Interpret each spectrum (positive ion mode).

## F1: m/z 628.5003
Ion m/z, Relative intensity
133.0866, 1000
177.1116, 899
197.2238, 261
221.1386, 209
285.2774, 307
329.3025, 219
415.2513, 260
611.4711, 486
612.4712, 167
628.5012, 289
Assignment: Ion C32H70NO10+, likely [M+NH4]+ of C32H66O10; structure open. Likely class: Organooxygen compounds. (p = 1.00). RT = 9.3 min.
Fragment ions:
  m/z 628.5012 C32H70NO10+ (precursor)
  m/z 612.4712 C31H66NO10+
  m/z 611.4711 C32H67O10+
  m/z 415.2513 C18H39O10+
  m/z 329.3025 C20H41O3+
  m/z 285.2774 C18H37O2+
  m/z 221.1386 C10H21O5+
Ranked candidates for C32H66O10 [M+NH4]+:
  CCCCCCCCCCCCCCOCCOCCOCCOCCOCCOCCOCCOCCOCCO: 49%
  none of these: 51%

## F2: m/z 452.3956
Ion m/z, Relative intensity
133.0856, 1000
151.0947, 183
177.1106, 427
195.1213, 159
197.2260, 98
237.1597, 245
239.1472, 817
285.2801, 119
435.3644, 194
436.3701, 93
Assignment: The ion is C24H54NO6+. Likely class: Organooxygen compounds. (p = 1.00). RT = 9.5 min.
Fragment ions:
  m/z 435.3644 C24H51O6+
  m/z 239.1472 C10H23O6+
  m/z 197.2260 C14H29+
  m/z 195.1213 C8H19O5+
  m/z 151.0947 C6H15O4+

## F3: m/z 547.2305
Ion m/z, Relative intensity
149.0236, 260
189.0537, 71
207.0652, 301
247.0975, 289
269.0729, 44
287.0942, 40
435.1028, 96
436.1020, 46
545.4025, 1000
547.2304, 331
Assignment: Unknown. RT = 9.7 min

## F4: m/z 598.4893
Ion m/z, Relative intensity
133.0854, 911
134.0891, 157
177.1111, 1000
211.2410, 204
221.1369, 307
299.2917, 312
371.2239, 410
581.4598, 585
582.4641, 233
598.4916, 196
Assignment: The ion is C31H68NO9+. Likely class: Organooxygen compounds. (p = 0.94). RT = 9.8 min.
Fragment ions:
  m/z 598.4916 C31H68NO9+ (precursor)
  m/z 581.4598 C31H65O9+
  m/z 371.2239 C16H35O9+
  m/z 299.2917 C19H39O2+
  m/z 211.2410 C15H31+

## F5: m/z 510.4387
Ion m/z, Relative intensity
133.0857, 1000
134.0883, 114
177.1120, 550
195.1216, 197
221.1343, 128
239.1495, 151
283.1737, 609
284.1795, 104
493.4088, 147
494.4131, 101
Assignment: Ion C27H60NO7+, likely [M+NH4]+ of C27H56O7; structure open. Likely class: Organooxygen compounds. (p = 0.97). RT = 9.9 min.
Fragment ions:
  m/z 493.4088 C27H57O7+
  m/z 283.1737 C12H27O7+
  m/z 239.1495 C10H23O6+
  m/z 195.1216 C8H19O5+
Ranked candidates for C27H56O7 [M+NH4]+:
  CCCCCCCCCCCCCCCOCCOCCOCCOCCOCCOCCO: 45%
  none of these: 55%

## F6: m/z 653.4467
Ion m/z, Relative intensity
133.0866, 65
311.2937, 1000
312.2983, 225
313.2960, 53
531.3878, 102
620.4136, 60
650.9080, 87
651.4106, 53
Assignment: No annotation. RT = 10.6 min

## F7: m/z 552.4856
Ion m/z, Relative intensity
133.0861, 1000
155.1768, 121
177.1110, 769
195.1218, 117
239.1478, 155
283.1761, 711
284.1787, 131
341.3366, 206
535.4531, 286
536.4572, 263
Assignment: The ion is C30H66NO7+. Likely class: Organooxygen compounds. (p = 0.99). RT = 11.2 min.
Fragment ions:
  m/z 536.4572 C29H62NO7+
  m/z 535.4531 C30H63O7+
  m/z 283.1761 C12H27O7+
  m/z 239.1478 C10H23O6+
  m/z 195.1218 C8H19O5+

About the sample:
Study organism: Homo sapiens
Instrument: maXis
Run details: material: child mattress dust; health: asthma
Data set: Mattress Dust
Tags: asthma
